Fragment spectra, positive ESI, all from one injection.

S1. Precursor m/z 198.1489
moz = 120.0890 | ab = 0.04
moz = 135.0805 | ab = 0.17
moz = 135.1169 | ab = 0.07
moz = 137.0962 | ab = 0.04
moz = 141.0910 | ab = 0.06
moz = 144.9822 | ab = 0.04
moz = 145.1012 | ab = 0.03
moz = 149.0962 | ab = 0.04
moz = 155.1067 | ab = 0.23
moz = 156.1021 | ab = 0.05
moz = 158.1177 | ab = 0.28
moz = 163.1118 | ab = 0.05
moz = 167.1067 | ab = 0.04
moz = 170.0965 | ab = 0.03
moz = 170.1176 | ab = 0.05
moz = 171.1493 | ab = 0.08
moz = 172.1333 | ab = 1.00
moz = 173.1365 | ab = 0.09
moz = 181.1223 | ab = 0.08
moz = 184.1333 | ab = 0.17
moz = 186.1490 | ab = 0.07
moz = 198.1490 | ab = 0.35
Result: Ion formula C11H20NO2+; adduct and structure open. Confidence 1.00.
Peak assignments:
  135.0805 = C9H11O+ (loss of C2H9NO)
  135.1169 = C10H15+ (loss of CH5NO2)
  141.0910 = C8H13O2+ (loss of C3H7N)
  155.1067 = C9H15O2+ (loss of C2H5N)
  156.1021 = C8H14NO2+ (loss of C3H6)
  158.1177 = C8H16NO2+ (loss of C3H4)
  163.1118 = C11H15O+ (loss of H2O + NH3)
  167.1067 = C10H15O2+ (loss of CH5N)
  170.1176 = C9H16NO2+ (loss of C2H4)
  172.1333 = C9H18NO2+ (loss of C2H2)
  181.1223 = C11H17O2+ (loss of NH3)
  184.1333 = C10H18NO2+ (loss of CH2)
  198.1490 = C11H20NO2+ (precursor)

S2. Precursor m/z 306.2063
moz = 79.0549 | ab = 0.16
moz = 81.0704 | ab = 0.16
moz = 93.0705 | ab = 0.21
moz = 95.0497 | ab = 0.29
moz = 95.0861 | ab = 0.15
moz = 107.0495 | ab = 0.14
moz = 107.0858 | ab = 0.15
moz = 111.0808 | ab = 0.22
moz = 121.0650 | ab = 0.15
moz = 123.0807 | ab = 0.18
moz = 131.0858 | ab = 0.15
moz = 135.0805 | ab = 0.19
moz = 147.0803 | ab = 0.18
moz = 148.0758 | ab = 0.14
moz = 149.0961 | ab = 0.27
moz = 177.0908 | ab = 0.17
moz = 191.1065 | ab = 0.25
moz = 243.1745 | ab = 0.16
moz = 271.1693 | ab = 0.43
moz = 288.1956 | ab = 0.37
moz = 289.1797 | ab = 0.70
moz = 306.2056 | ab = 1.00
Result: Ion formula C18H28NO3+; adduct and structure open. Another ion of the same compound would help confirm this. Confidence 0.94. CE 30.
Peak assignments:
  79.0549 = C6H7+
  81.0704 = C6H9+
  93.0705 = C7H9+
  95.0497 = C6H7O+
  95.0861 = C7H11+
  107.0495 = C7H7O+
  107.0858 = C8H11+
  111.0808 = C7H11O+
  121.0650 = C8H9O+
  123.0807 = C8H11O+
  131.0858 = C10H11+
  135.0805 = C9H11O+
  147.0803 = C10H11O+
  148.0758 = C9H10NO+
  149.0961 = C10H13O+
  177.0908 = C11H13O2+
  191.1065 = C12H15O2+
  243.1745 = C17H23O+ (loss of CH5NO2)
  271.1693 = C18H23O2+ (loss of H2O + NH3)
  288.1956 = C18H26NO2+ (loss of H2O)
  289.1797 = C18H25O3+ (loss of NH3)
  306.2056 = C18H28NO3+ (precursor)

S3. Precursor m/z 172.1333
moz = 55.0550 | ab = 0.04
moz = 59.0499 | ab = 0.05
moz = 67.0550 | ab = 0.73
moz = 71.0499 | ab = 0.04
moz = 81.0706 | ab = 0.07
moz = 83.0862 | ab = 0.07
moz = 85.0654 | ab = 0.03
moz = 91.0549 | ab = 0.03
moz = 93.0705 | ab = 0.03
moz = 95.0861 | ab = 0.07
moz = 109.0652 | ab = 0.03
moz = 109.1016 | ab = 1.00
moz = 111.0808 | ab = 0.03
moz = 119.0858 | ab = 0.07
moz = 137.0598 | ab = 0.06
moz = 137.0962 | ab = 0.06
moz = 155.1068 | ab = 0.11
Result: Ion formula C9H18NO2+; adduct and structure open. Confidence 1.00. CE 30.
Peak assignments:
  55.0550 = C4H7+
  59.0499 = C3H7O+
  67.0550 = C5H7+
  81.0706 = C6H9+ (loss of C3H9NO2)
  83.0862 = C6H11+ (loss of C3H7NO2)
  95.0861 = C7H11+ (loss of C2H7NO2)
  109.1016 = C8H13+ (loss of CH5NO2)
  119.0858 = C9H11+ (loss of 2 H2O + NH3)
  137.0962 = C9H13O+ (loss of H2O + NH3)
  155.1068 = C9H15O2+ (loss of NH3)

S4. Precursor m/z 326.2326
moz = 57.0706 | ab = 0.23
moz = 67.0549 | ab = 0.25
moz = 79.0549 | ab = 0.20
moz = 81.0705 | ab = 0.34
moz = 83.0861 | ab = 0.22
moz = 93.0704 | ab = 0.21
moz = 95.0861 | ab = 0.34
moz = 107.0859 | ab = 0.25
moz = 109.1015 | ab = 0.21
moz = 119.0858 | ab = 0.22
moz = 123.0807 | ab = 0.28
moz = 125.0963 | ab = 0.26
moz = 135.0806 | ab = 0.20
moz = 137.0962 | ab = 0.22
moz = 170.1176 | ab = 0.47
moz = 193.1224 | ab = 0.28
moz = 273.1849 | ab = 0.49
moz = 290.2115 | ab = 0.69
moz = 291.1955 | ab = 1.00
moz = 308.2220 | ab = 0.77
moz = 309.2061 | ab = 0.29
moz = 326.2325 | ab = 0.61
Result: Ion formula C18H32NO4+; adduct and structure open. Confidence 1.00. CE 30.
Peak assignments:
  57.0706 = C4H9+
  67.0549 = C5H7+
  79.0549 = C6H7+
  81.0705 = C6H9+
  83.0861 = C6H11+
  93.0704 = C7H9+
  95.0861 = C7H11+
  107.0859 = C8H11+
  109.1015 = C8H13+
  119.0858 = C9H11+
  123.0807 = C8H11O+
  125.0963 = C8H13O+
  135.0806 = C9H11O+
  137.0962 = C9H13O+
  170.1176 = C9H16NO2+
  193.1224 = C12H17O2+
  273.1849 = C18H25O2+ (loss of 2 H2O + NH3)
  290.2115 = C18H28NO2+ (loss of 2 H2O)
  291.1955 = C18H27O3+ (loss of H2O + NH3)
  308.2220 = C18H30NO3+ (loss of H2O)
  309.2061 = C18H29O4+ (loss of NH3)
  326.2325 = C18H32NO4+ (precursor)

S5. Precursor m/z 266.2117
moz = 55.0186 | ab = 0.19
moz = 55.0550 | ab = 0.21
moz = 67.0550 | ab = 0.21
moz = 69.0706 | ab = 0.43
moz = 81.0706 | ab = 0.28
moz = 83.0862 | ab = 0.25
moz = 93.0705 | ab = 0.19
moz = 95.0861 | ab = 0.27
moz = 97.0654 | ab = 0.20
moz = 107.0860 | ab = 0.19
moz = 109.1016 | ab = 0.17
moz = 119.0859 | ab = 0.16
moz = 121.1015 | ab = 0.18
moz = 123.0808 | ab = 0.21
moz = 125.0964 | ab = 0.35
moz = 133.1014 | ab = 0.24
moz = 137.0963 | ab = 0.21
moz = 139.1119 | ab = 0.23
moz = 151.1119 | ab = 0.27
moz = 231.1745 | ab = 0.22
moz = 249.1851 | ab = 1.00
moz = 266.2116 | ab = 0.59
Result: Ion formula C16H28NO2+; adduct and structure open. Confidence 0.95. CE 30.
Peak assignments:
  55.0186 = C3H3O+
  55.0550 = C4H7+
  67.0550 = C5H7+
  69.0706 = C5H9+
  81.0706 = C6H9+
  83.0862 = C6H11+
  93.0705 = C7H9+
  95.0861 = C7H11+
  97.0654 = C6H9O+
  107.0860 = C8H11+
  109.1016 = C8H13+
  119.0859 = C9H11+
  121.1015 = C9H13+
  123.0808 = C8H11O+
  125.0964 = C8H13O+
  133.1014 = C10H13+
  137.0963 = C9H13O+
  139.1119 = C9H15O+
  151.1119 = C10H15O+
  231.1745 = C16H23O+ (loss of H2O + NH3)
  249.1851 = C16H25O2+ (loss of NH3)
  266.2116 = C16H28NO2+ (precursor)

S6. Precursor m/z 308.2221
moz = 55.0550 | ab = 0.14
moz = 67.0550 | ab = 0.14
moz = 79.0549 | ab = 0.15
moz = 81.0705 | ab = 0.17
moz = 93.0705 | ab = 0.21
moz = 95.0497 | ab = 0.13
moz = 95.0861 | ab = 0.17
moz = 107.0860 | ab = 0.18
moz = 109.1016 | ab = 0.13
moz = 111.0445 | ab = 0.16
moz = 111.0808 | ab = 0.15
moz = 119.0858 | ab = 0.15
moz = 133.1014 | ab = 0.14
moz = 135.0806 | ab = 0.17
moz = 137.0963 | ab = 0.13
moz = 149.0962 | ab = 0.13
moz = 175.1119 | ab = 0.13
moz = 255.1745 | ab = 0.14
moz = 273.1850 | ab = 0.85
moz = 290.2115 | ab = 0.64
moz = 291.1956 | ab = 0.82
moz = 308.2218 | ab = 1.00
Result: Ion formula C18H30NO3+; adduct and structure open. Confidence 0.99. CE 30.
Peak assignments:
  55.0550 = C4H7+
  67.0550 = C5H7+
  79.0549 = C6H7+
  81.0705 = C6H9+
  93.0705 = C7H9+
  95.0497 = C6H7O+
  95.0861 = C7H11+
  107.0860 = C8H11+
  109.1016 = C8H13+
  111.0445 = C6H7O2+
  111.0808 = C7H11O+
  119.0858 = C9H11+
  133.1014 = C10H13+
  135.0806 = C9H11O+
  137.0963 = C9H13O+
  149.0962 = C10H13O+
  175.1119 = C12H15O+
  255.1745 = C18H23O+ (loss of 2 H2O + NH3)
  273.1850 = C18H25O2+ (loss of H2O + NH3)
  290.2115 = C18H28NO2+ (loss of H2O)
  291.1956 = C18H27O3+ (loss of NH3)
  308.2218 = C18H30NO3+ (precursor)

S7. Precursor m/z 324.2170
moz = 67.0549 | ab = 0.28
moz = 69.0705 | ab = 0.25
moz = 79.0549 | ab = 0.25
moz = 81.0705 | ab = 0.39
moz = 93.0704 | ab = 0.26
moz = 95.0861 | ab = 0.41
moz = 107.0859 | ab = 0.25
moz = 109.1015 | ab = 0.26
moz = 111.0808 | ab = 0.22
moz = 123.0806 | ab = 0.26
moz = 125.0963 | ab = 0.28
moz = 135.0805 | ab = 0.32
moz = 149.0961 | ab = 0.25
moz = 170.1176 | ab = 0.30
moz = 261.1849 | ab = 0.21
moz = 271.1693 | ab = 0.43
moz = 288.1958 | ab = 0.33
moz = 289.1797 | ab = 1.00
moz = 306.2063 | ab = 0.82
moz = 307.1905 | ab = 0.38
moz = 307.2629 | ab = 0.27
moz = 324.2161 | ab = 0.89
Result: Ion formula C18H30NO4+; adduct and structure open. Confidence 0.98. CE 30.
Peak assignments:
  67.0549 = C5H7+
  69.0705 = C5H9+
  79.0549 = C6H7+
  81.0705 = C6H9+
  93.0704 = C7H9+
  95.0861 = C7H11+
  107.0859 = C8H11+
  109.1015 = C8H13+
  111.0808 = C7H11O+
  123.0806 = C8H11O+
  125.0963 = C8H13O+
  135.0805 = C9H11O+
  149.0961 = C10H13O+
  170.1176 = C9H16NO2+
  261.1849 = C17H25O2+ (loss of CH5NO2)
  271.1693 = C18H23O2+ (loss of 2 H2O + NH3)
  288.1958 = C18H26NO2+ (loss of 2 H2O)
  289.1797 = C18H25O3+ (loss of H2O + NH3)
  306.2063 = C18H28NO3+ (loss of H2O)
  307.1905 = C18H27O4+ (loss of NH3)
  324.2161 = C18H30NO4+ (precursor)

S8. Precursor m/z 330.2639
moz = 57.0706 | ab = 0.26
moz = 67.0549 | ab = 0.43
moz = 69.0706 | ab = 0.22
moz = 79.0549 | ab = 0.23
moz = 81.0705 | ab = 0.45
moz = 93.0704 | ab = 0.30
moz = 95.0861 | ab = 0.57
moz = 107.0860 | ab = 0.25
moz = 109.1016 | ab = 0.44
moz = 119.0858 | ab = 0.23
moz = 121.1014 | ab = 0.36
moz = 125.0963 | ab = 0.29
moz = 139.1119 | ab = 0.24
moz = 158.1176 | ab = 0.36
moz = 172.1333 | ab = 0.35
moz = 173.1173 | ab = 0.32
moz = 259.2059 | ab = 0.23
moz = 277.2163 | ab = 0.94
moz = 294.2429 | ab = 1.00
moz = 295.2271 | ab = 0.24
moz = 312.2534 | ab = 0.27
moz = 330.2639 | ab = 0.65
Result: Likely formula C18H35NO4 ([M+H]+, ion C18H36NO4+). Confidence 0.71. CE 30.
Peak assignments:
  57.0706 = C4H9+
  67.0549 = C5H7+
  69.0706 = C5H9+
  79.0549 = C6H7+
  81.0705 = C6H9+
  93.0704 = C7H9+
  95.0861 = C7H11+
  107.0860 = C8H11+
  109.1016 = C8H13+
  119.0858 = C9H11+
  121.1014 = C9H13+
  125.0963 = C8H13O+
  139.1119 = C9H15O+
  158.1176 = C8H16NO2+
  172.1333 = C9H18NO2+
  173.1173 = C9H17O3+
  259.2059 = C18H27O+ (loss of H9NO3)
  277.2163 = C18H29O2+ (loss of 2 H2O + NH3)
  294.2429 = C18H32NO2+ (loss of 2 H2O)
  295.2271 = C18H31O3+ (loss of H2O + NH3)
  312.2534 = C18H34NO3+ (loss of H2O)
  330.2639 = C18H36NO4+ (precursor)
